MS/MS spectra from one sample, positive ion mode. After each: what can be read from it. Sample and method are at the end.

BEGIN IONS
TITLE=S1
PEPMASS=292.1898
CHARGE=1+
103.0559 88 C8H7+ loss of C9H19NO3
104.0571 51
110.0698 54
120.0806 999 C8H10N+ loss of C9H16O3
121.0826 83
131.0484 103 C9H7O+ loss of C8H19NO2
166.0862 100 C9H12NO2+ loss of C8H14O
167.0931 42
END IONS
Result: C17H25NO3, [M+H]+: Phe-C8:0 or an isomer (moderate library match). CCCCCCCC(=O)NC(Cc1ccccc1)C(=O)O. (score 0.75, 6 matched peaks). RT = 344 s

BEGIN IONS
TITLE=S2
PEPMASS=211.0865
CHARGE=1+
115.0544 96
140.0488 94
154.0729 42
166.0640 107 C12H8N+ loss of CH3NO
167.0601 241 C11H7N2+ loss of C2H4O
168.0663 110
169.0760 999 C11H9N2+ loss of C2H2O
170.0789 152
185.0706 48 C11H9N2O+ loss of C2H2
192.0688 99
193.0760 816 C13H9N2+ loss of H2O
194.0786 204
211.0864 711 C13H11N2O+ (precursor)
END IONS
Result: [M+H]+ of C13H10N2O. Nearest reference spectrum 1-acetyl beta carboline, CC(=O)c1nccc2c1[nH]c1ccccc12; the fit is partial, so an isomer is as likely. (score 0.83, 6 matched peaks). RT = 294 s

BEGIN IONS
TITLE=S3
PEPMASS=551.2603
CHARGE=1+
147.0764 58 C5H11N2O3+
213.0659 49 C12H9N2O2+
244.1289 134 C10H18N3O4+
280.1442 999 C17H18N3O+
281.1469 190
308.1385 308
309.1415 67
END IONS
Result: Ion C28H35N6O6+, likely [M+H]+ of C28H34N6O6; structure open. RT = 308 s

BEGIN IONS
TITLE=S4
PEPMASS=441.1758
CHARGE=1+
167.0603 95 C11H7N2+
185.0703 136 C11H9N2O+
195.0547 93 C12H7N2O+
213.0652 131 C12H9N2O2+
248.1186 98 C16H14N3+ loss of C6H11NO6
266.1288 999 C16H16N3O+ loss of C6H9NO5
267.1310 189
294.1230 68 C17H16N3O2+ loss of C5H9NO4
END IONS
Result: Ion C22H25N4O6+, likely [M+H]+ of C22H24N4O6; structure open. RT = 301 s.
Candidates for C22H24N4O6 [M+H]+, with the chance of each: CC(C)C(NC(=O)c1cc2c(cn1)[nH]c1ccccc12)C(=O)NC(CCC(=O)O)C(=O)O (in silico): 22% | not listed: 78%

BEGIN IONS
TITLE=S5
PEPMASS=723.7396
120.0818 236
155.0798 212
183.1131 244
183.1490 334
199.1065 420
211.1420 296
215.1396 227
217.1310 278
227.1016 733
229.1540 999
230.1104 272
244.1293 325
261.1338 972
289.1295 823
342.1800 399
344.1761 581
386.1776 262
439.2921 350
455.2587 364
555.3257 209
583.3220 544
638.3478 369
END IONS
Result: No annotation. RT = 291 s

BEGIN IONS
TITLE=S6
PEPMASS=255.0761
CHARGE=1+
154.0644 274 C11H8N+ loss of C3H3NO3
155.0654 63
181.0760 999 C12H9N2+ loss of C2H2O3
182.0792 135
209.0702 603 C13H9N2O+ loss of CH2O2
210.0718 144
227.0813 647 C13H11N2O2+ loss of CO
228.0831 117
END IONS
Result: Ion C14H11N2O3+, likely [M+H]+ of C14H10N2O3; structure open. RT = 281 s.
Candidates for C14H10N2O3 [M+H]+, with the chance of each: 9H-Pyrido(3,4-b)indole-3-carboxylic acid, 1-acetyl-, CC(=O)c1nc(C(=O)O)cc2c1[nH]c1ccccc12: 15% | O=C(O)c1cc2c([nH]c3ccccc32)c(C=CO)n1 (in silico): 10% | not listed: 75%

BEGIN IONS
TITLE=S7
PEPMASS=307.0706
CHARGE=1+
110.0703 71
155.0607 83 C10H7N2+ loss of C7H4O4
158.0889 67
169.0371 61
170.1521 55
171.0608 55
178.0621 75
180.0451 88
183.0547 113 C11H7N2O+ loss of C6H4O3
205.0758 999 C14H9N2+ loss of C3H2O4
206.0791 122
211.0509 83 C12H7N2O2+ loss of C5H4O2
212.0484 70
229.0609 131
231.0531 53
233.0722 682 C15H9N2O+ loss of C2H2O3
234.0736 144
261.0651 552 C16H9N2O2+ loss of CH2O2
262.0667 180
279.0760 540 C16H11N2O3+ loss of CO
280.0787 142
289.0624 128 C17H9N2O3+ loss of H2O
END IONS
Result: Ion C17H11N2O4+, likely [M+H]+ of C17H10N2O4; structure open. Likely class: Harmala alkaloids. RT = 313 s.
Candidates for C17H10N2O4 [M+H]+, with the chance of each: O=C(O)c1cc2c([nH]c3ccccc32)c(C(=O)c2ccco2)n1 (in silico): 14% | O=Cc1ccc(-c2nc(C(=O)O)cc3c2[nH]c2ccccc23)o1 (in silico): 3% | not listed: 83%

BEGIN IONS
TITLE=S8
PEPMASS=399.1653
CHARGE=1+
167.0603 129 C11H7N2+
185.0707 198 C11H9N2O+
195.0552 75 C12H7N2O+
213.0654 130 C12H9N2O2+ loss of C8H14N2O3
248.1182 111 C16H14N3+ loss of C4H9NO5
266.1289 999 C16H16N3O+ loss of C4H7NO4
267.1313 130
END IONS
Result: Ion C20H23N4O5+, likely [M+H]+ of C20H22N4O5; structure open. RT = 296 s.
Candidates for C20H22N4O5 [M+H]+, with the chance of each: CC(C)C(NC(=O)c1cc2c(cn1)[nH]c1ccccc12)C(=O)NC(CO)C(=O)O (in silico): 20% | not listed: 80%

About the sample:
Source given for the study: environmental samples
Mass spectrometer: maXis
Preparation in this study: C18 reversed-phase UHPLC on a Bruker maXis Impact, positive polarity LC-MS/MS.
Setting: cave
Material: bacterial isolate
Title: Cave Bacteria Metabolic Profiling
Accession: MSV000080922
